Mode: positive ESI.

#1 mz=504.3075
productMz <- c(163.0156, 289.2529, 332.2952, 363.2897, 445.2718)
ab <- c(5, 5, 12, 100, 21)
ion <- c("C5H8O4P+", "C20H33O+", "C22H38NO+ (loss of C3H9O6P)", "C23H39O3+ (loss of C2H8NO4P)", "C23H42O6P+ (loss of C2H5NO)")
Interpretation: Lipid: LPE 20:3 (C25H46NO7P, [M+H]+). Double-bond position and branching are not determined. RT = 7.4 min

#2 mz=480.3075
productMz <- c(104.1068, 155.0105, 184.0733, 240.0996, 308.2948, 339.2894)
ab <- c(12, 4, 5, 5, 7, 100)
ion <- c(NA, "C3H8O5P+", NA, "C8H19NO5P+", "C20H38NO+ (loss of C3H9O6P)", "C21H39O3+ (loss of C2H8NO4P)")
Interpretation: Level 3: LPE 18:1 | C23H46NO7P | [M+H]+. The chain is known only by its carbons and double bonds. RT = 7.9 min

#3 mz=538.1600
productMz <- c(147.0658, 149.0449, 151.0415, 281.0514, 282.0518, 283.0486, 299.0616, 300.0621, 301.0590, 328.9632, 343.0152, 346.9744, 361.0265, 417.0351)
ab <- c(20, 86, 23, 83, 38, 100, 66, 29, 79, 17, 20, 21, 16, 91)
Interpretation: Not annotated. RT = 18.5 min

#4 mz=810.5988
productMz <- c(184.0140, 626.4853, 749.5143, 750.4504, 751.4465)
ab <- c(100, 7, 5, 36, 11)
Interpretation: Composition C46H85NO8P+; not identified further. Class: Glycerophospholipids. Estimated probability 0.91. RT = 20.5 min

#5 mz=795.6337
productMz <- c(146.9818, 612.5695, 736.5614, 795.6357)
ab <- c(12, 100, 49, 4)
ion <- c("C2H5NaO4P+", NA, "C41H80NNaO6P+ (loss of C3H9N)", "C44H89N2NaO6P+ precursor")
Interpretation: Likely formula C44H89N2O6P ([M+Na]+, ion C44H89N2NaO6P+). Estimated probability 0.94. RT = 22.8 min

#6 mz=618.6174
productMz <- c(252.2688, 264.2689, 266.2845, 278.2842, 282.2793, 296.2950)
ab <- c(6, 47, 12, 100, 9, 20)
ion <- c("C17H34N+", "C18H34N+", "C18H36N+", "C19H36N+", "C18H36NO+", "C19H38NO+")
Interpretation: Lipid: Cer 41:1;O2 (C41H81NO3, [M+H-H2O]+). RT = 24.7 min

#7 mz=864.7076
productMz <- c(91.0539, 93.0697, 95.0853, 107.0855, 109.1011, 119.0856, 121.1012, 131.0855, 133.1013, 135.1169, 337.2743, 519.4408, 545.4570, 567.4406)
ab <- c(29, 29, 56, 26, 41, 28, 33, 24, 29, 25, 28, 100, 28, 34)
ion <- c("C7H7+", "C7H9+", "C7H11+", "C8H11+", "C8H13+", "C9H11+", "C9H13+", "C10H11+", "C10H13+", "C10H15+", "C21H37O3+", "C33H59O4+", "C35H61O4+", "C37H59O4+")
Interpretation: Lipid: TG 52:8 (C55H90O6, [M+NH4]+). RT = 25.6 min

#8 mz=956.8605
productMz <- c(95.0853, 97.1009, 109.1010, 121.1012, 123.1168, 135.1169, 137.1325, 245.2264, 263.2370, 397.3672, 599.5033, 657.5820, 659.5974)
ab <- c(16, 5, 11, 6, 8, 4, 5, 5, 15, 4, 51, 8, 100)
ion <- c("C7H11+", "C7H13+", "C8H13+", "C9H13+", "C9H15+", "C10H15+", "C10H17+", "C18H29+", "C18H31O+", "C25H49O3+", "C39H67O4+", "C43H77O4+", "C43H79O4+")
Interpretation: triacylglycerol; TG 58:4; C61H110O6; [M+NH4]+. Only the total of carbons and double bonds is known. RT = 28.7 min

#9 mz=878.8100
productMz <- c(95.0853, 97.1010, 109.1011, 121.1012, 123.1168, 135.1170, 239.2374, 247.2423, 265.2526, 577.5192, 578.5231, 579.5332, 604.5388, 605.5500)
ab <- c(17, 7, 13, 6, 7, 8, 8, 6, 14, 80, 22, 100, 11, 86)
ion <- c("C7H11+", "C7H13+", "C8H13+", "C9H13+", "C9H15+", "C10H15+", "C16H31O+", "C18H31+", "C18H33O+", "C37H69O4+", NA, "C37H71O4+", NA, "C39H73O4+")
Interpretation: Likely formula C55H104O6 ([M+NH4]+, ion C55H108NO6+). Class: Glycerolipids. Estimated probability 0.99. RT = 28.8 min

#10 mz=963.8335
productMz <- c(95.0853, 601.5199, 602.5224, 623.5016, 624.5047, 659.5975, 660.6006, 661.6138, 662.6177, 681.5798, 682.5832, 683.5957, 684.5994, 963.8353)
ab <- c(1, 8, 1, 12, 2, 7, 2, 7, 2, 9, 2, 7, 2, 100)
ion <- c("C7H11+", "C39H69O4+", NA, "C39H68NaO4+", NA, NA, NA, "C43H81O4+", NA, NA, NA, NA, NA, "C61H112NaO6+ precursor")
Interpretation: Best ion formula, uncertain: C61H112NaO6+. RT = 29.2 min

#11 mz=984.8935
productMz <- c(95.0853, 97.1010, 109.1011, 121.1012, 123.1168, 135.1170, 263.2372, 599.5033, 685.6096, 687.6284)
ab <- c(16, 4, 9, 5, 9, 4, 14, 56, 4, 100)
ion <- c("C7H11+", "C7H13+", "C8H13+", "C9H13+", "C9H15+", "C10H15+", "C18H31O+", "C39H67O4+", NA, "C45H83O4+")
Interpretation: triacylglycerol; TG 60:4; C63H114O6; [M+NH4]+. Only the total of carbons and double bonds is known. RT = 29.3 min

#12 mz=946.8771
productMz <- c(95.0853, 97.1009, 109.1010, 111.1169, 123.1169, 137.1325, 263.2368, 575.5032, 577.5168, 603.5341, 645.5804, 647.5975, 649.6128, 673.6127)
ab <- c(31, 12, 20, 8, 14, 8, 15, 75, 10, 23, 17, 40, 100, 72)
ion <- c("C7H11+", "C7H13+", "C8H13+", "C8H15+", "C9H15+", "C10H17+", "C18H31O+", "C37H67O4+", "C37H69O4+", "C39H71O4+", "C42H77O4+", "C42H79O4+", "C42H81O4+", "C44H81O4+")
Interpretation: triacylglycerol; TG 57:2; C60H112O6; [M+NH4]+. RT = 29.7 min

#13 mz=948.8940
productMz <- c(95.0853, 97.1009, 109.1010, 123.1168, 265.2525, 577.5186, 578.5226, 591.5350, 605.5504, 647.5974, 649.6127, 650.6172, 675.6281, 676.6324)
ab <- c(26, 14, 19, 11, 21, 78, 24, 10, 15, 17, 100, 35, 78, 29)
ion <- c("C7H11+", "C7H13+", "C8H13+", "C9H15+", "C18H33O+", "C37H69O4+", NA, "C38H71O4+", "C39H73O4+", "C42H79O4+", "C42H81O4+", NA, "C44H83O4+", NA)
Interpretation: Lipid: TG 57:1 (C60H114O6, [M+NH4]+). Sum composition; the individual chains are not resolved. RT = 30.2 min

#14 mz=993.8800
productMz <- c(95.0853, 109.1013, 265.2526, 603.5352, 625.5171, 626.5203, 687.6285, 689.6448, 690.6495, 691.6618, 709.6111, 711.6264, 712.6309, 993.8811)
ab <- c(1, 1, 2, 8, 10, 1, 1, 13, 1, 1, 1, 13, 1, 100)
ion <- c("C7H11+", "C8H13+", "C18H33O+", "C39H71O4+", "C39H70NaO4+", NA, NA, NA, NA, "C45H87O4+", "C45H82NaO4+", NA, NA, "C63H118NaO6+ precursor")
Interpretation: Best ion formula, uncertain: C63H118NaO6+. RT = 30.7 min

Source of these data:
Organism or sample type: Homo sapiens
Mass spectrometer: LTQ Velos ETD
Study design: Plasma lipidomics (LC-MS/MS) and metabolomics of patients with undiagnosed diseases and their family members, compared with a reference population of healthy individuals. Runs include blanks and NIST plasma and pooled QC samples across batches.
Material: blood plasma
Method: LC-MS/MS lipidomics, positive mode
Clinical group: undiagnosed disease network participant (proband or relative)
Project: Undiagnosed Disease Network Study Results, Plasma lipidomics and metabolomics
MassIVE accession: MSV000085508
